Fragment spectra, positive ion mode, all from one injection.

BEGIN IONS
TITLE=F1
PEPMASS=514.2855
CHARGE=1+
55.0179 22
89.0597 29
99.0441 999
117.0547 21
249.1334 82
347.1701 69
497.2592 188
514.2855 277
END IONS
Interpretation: Likely formula C22H40O12 ([M+NH4]+, ion C22H44NO12+). Likely class: Carboxylic acids and derivatives.
Chance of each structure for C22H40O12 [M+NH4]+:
- C=CC(=O)OCCOCCOCCOCCOCCOCCOCCOCCOCCC(=O)O: 6%
- O=C1CCOCCOCCOCCOCCOC(=O)CCOCCOCCOCCOCCO1 (in silico): 5%
- something else: 89%
Peaks:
- 99.0441: C5H7O2+
- 249.1334: C11H21O6+
- 497.2592: C22H41O12+ loss of NH3
- 514.2855: C22H44NO12+ precursor

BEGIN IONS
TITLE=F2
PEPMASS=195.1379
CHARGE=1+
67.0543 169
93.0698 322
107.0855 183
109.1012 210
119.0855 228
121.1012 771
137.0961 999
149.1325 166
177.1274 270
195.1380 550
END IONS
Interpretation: The ion is C12H19O2+.
Peaks:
- 67.0543: C5H7+
- 93.0698: C7H9+
- 107.0855: C8H11+ loss of C4H8O2
- 109.1012: C8H13+ loss of C4H6O2
- 119.0855: C9H11+ loss of C3H8O2
- 121.1012: C9H13+ loss of C3H6O2
- 137.0961: C9H13O+ loss of C3H6O
- 149.1325: C11H17+ loss of CH2O2
- 177.1274: C12H17O+ loss of H2O
- 195.1380: C12H19O2+ precursor

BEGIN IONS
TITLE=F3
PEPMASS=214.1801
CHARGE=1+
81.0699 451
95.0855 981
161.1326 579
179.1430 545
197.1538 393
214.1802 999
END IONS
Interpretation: The ion is C12H24NO2+.
Peaks:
- 81.0699: C6H9+
- 95.0855: C7H11+
- 161.1326: C12H17+ loss of 2 H2O + NH3
- 179.1430: C12H19O+ loss of H2O + NH3
- 197.1538: C12H21O2+ loss of NH3
- 214.1802: C12H24NO2+ precursor

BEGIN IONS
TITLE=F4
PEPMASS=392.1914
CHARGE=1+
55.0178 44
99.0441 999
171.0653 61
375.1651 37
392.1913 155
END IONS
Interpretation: Likely formula C17H26O9 ([M+NH4]+, ion C17H30NO9+). Likely class: Carboxylic acids and derivatives.
Chance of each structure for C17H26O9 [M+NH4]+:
- C=CC(=O)OCCOCCOCCOCCOC(=O)CCOC(=O)C=C (in silico): 17%
- something else: 83%
Peaks:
- 55.0178: C3H3O+
- 99.0441: C5H7O2+
- 171.0653: C8H11O4+
- 392.1913: C17H30NO9+ precursor

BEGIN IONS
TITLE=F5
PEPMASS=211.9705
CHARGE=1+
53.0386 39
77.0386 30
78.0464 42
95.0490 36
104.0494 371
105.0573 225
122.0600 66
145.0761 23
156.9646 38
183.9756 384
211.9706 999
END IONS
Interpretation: The ion is C8H7BrNO+.
Peaks:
- 53.0386: C4H5+
- 77.0386: C6H5+
- 78.0464: C6H6+•
- 95.0490: C6H7O+
- 104.0494: C7H6N+
- 105.0573: C7H7N+•
- 156.9646: C6H6Br+ loss of C2HNO
- 183.9756: C7H7BrN+ loss of CO
- 211.9706: C8H7BrNO+ precursor

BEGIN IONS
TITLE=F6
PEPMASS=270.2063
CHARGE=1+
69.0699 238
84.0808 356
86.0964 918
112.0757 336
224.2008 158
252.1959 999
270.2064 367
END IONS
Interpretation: Likely formula C15H27NO3 ([M+H]+, ion C15H28NO3+). Likely class: Fatty Acyls.
Chance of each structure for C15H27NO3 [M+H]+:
- 10-oxo-10-piperidin-1-yldecanoic acid, O=C(O)CCCCCCCCC(=O)N1CCCCC1 (in silico): 21%
- something else: 79%
Peaks:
- 69.0699: C5H9+
- 84.0808: C5H10N+
- 86.0964: C5H12N+
- 112.0757: C6H10NO+
- 224.2008: C14H26NO+ loss of CH2O2
- 252.1959: C15H26NO2+ loss of H2O
- 270.2064: C15H28NO3+ precursor

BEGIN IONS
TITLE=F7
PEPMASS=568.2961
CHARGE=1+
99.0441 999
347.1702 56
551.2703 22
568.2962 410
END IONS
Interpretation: Likely formula C25H42O13 ([M+NH4]+, ion C25H46NO13+).
Peaks:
- 99.0441: C5H7O2+
- 347.1702: C16H27O8+
- 568.2962: C25H46NO13+ precursor

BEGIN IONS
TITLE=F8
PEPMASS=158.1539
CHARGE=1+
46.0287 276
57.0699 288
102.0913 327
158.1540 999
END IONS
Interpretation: Likely formula C9H19NO ([M+H]+, ion C9H20NO+).
Peaks:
- 46.0287: CH4NO+
- 57.0699: C4H9+
- 102.0913: C5H12NO+ loss of C4H8
- 158.1540: C9H20NO+ precursor

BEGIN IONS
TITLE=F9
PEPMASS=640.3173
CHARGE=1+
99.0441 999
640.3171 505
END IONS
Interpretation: Likely formula C28H46O15 ([M+NH4]+, ion C28H50NO15+).
Peaks:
- 99.0441: C5H7O2+
- 640.3171: C28H50NO15+ precursor

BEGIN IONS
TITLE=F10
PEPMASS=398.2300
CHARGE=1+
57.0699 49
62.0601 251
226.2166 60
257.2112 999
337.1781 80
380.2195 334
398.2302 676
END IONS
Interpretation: Level 3: LPE 12:0 | C17H36NO7P | [M+H]+. The spectrum gives chain length, not branching or attachment site.
Peaks:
- 57.0699: C4H9+
- 62.0601: C2H8NO+
- 226.2166: C14H28NO+
- 257.2112: C15H29O3+
- 337.1781: C15H30O6P+ loss of C2H7NO
- 380.2195: C17H35NO6P+ loss of H2O
- 398.2302: C17H37NO7P+ precursor

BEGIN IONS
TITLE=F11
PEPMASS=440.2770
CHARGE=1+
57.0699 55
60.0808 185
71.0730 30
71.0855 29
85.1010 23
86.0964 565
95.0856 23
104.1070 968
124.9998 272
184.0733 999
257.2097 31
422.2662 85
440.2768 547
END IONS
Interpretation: lysophosphatidylcholine; LPC 12:0; C20H42NO7P; [M+H]+. Branching and the place of the chain on the backbone are not determined.
Peaks:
- 57.0699: C4H9+
- 60.0808: C3H10N+
- 86.0964: C5H12N+
- 104.1070: C5H14NO+
- 124.9998: C2H6O4P+
- 184.0733: C5H15NO4P+
- 422.2662: C20H41NO6P+ loss of H2O
- 440.2768: C20H43NO7P+ precursor

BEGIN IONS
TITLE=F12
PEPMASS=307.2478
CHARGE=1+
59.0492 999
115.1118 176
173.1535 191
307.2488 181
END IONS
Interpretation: Likely formula C16H34O5 ([M+H]+, ion C16H35O5+). Likely class: Organooxygen compounds.
Chance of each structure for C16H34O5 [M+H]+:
- CCCCOCC(C)OCC(C)OCC(C)OCC(C)O: 30%
- 3-[3-[3-(3-butoxypropoxy)propoxy]propoxy]propan-1-ol, CCCCOCCCOCCCOCCCOCCCO: 24%
- 2-[2-[2-(2-butoxypropoxy)propoxy]propoxy]propan-1-ol, CCCCOC(C)COC(C)COC(C)COC(C)CO: 5%
- something else: 41%
Peaks:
- 59.0492: C3H7O+
- 115.1118: C7H15O+
- 173.1535: C10H21O2+
- 307.2488: C16H35O5+ precursor

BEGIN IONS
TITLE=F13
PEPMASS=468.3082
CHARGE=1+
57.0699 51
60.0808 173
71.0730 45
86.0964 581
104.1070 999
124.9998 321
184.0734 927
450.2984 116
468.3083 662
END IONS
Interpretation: [M+H]+ of LPC 14:0, C22H46NO7P (rule-based lipid annotation). The spectrum gives chain length, not branching or attachment site.
Peaks:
- 57.0699: C4H9+
- 60.0808: C3H10N+
- 86.0964: C5H12N+
- 104.1070: C5H14NO+
- 124.9998: C2H6O4P+
- 184.0734: C5H15NO4P+
- 450.2984: C22H45NO6P+ loss of H2O
- 468.3083: C22H47NO7P+ precursor

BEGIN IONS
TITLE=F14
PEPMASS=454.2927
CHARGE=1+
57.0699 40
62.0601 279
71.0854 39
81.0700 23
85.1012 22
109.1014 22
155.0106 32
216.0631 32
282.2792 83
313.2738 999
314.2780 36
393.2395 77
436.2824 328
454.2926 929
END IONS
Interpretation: Fragments are those of a lysophosphatidylethanolamine. Mass fits LPE 16:0, C21H44NO7P, as [M+H]+.
Peaks:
- 57.0699: C4H9+
- 62.0601: C2H8NO+
- 282.2792: C18H36NO+
- 313.2738: C19H37O3+
- 393.2395: C19H38O6P+ loss of C2H7NO
- 436.2824: C21H43NO6P+ loss of H2O
- 454.2926: C21H45NO7P+ precursor

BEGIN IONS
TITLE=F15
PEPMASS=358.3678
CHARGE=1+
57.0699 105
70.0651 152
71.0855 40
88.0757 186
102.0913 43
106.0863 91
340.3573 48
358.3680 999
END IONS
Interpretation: The ion is C22H48NO2+.
Peaks:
- 57.0699: C4H9+
- 71.0855: C5H11+
- 340.3573: C22H46NO+ loss of H2O
- 358.3680: C22H48NO2+ precursor

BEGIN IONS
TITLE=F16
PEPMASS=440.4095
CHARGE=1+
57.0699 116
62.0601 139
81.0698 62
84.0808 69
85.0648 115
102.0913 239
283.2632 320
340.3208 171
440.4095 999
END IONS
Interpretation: The ion is C27H54NO3+. Likely class: Fatty Acyls.
Peaks:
- 57.0699: C4H9+
- 62.0601: C2H8NO+
- 81.0698: C6H9+
- 84.0808: C5H10N+
- 85.0648: C5H9O+
- 102.0913: C5H12NO+
- 283.2632: C18H35O2+
- 340.3208: C21H42NO2+
- 440.4095: C27H54NO3+ precursor

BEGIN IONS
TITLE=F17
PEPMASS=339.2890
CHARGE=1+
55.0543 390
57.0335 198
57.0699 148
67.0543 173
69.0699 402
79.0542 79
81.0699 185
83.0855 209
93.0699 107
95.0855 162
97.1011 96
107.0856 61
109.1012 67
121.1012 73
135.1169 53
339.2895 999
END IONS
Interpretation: The ion is C21H39O3+. Likely class: Glycerolipids.
Peaks:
- 55.0543: C4H7+
- 57.0335: C3H5O+
- 57.0699: C4H9+
- 67.0543: C5H7+
- 69.0699: C5H9+
- 79.0542: C6H7+
- 81.0699: C6H9+
- 83.0855: C6H11+
- 93.0699: C7H9+
- 95.0855: C7H11+
- 97.1011: C7H13+
- 107.0856: C8H11+
- 109.1012: C8H13+
- 121.1012: C9H13+
- 135.1169: C10H15+
- 339.2895: C21H39O3+ precursor

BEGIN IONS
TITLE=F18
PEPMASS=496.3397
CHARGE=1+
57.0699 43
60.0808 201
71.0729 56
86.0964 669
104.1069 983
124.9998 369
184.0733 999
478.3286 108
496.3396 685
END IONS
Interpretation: Level 3: LPC 16:0 | C24H50NO7P | [M+H]+. Branching and the place of the chain on the backbone are not determined.
Peaks:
- 57.0699: C4H9+
- 60.0808: C3H10N+
- 86.0964: C5H12N+
- 104.1069: C5H14NO+
- 124.9998: C2H6O4P+
- 184.0733: C5H15NO4P+
- 478.3286: C24H49NO6P+ loss of H2O
- 496.3396: C24H51NO7P+ precursor

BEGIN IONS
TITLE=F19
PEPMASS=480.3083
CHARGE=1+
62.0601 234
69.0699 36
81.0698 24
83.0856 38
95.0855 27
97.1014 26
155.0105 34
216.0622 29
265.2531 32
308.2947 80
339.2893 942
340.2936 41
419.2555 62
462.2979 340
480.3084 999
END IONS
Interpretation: LPE 18:1, C23H46NO7P, [M+H]+; lysophosphatidylethanolamine by its class-specific fragments.
Peaks:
- 62.0601: C2H8NO+
- 83.0856: C6H11+
- 308.2947: C20H38NO+
- 339.2893: C21H39O3+
- 419.2555: C21H40O6P+ loss of C2H7NO
- 462.2979: C23H45NO6P+ loss of H2O
- 480.3084: C23H47NO7P+ precursor

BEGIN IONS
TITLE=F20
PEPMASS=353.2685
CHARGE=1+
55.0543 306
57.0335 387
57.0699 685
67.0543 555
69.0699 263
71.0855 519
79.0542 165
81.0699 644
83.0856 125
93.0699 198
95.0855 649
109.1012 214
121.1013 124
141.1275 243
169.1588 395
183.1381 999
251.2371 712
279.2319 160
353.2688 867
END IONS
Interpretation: The ion is C21H37O4+.
Peaks:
- 55.0543: C4H7+
- 57.0335: C3H5O+
- 57.0699: C4H9+
- 67.0543: C5H7+
- 69.0699: C5H9+
- 71.0855: C5H11+
- 79.0542: C6H7+
- 81.0699: C6H9+
- 83.0856: C6H11+
- 93.0699: C7H9+
- 95.0855: C7H11+
- 109.1012: C8H13+
- 121.1013: C9H13+
- 141.1275: C9H17O+
- 169.1588: C11H21O+
- 183.1381: C11H19O2+
- 251.2371: C17H31O+
- 279.2319: C18H31O2+ loss of C3H6O2
- 353.2688: C21H37O4+ precursor

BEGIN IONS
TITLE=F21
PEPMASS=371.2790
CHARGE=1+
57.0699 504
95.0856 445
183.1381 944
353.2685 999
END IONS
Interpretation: The ion is C21H39O5+.
Chance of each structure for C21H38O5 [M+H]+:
- 2,2,16,16-tetramethyl-9-oxoheptadecanedioic acid, CC(C)(CCCCCCC(=O)CCCCCCC(C)(C)C(=O)O)C(=O)O: 7%
- something else: 93%
Peaks:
- 57.0699: C4H9+
- 95.0856: C7H11+
- 183.1381: C11H19O2+
- 353.2685: C21H37O4+ loss of H2O

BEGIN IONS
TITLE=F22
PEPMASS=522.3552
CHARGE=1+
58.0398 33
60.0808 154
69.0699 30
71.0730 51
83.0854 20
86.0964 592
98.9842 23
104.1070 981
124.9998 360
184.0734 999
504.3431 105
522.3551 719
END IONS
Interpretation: [M+H]+ of LPC 18:1, C26H52NO7P (rule-based lipid annotation). The chain is known only by its carbons and double bonds.
Peaks:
- 60.0808: C3H10N+
- 86.0964: C5H12N+
- 104.1070: C5H14NO+
- 124.9998: C2H6O4P+
- 184.0734: C5H15NO4P+
- 522.3551: C26H53NO7P+ precursor
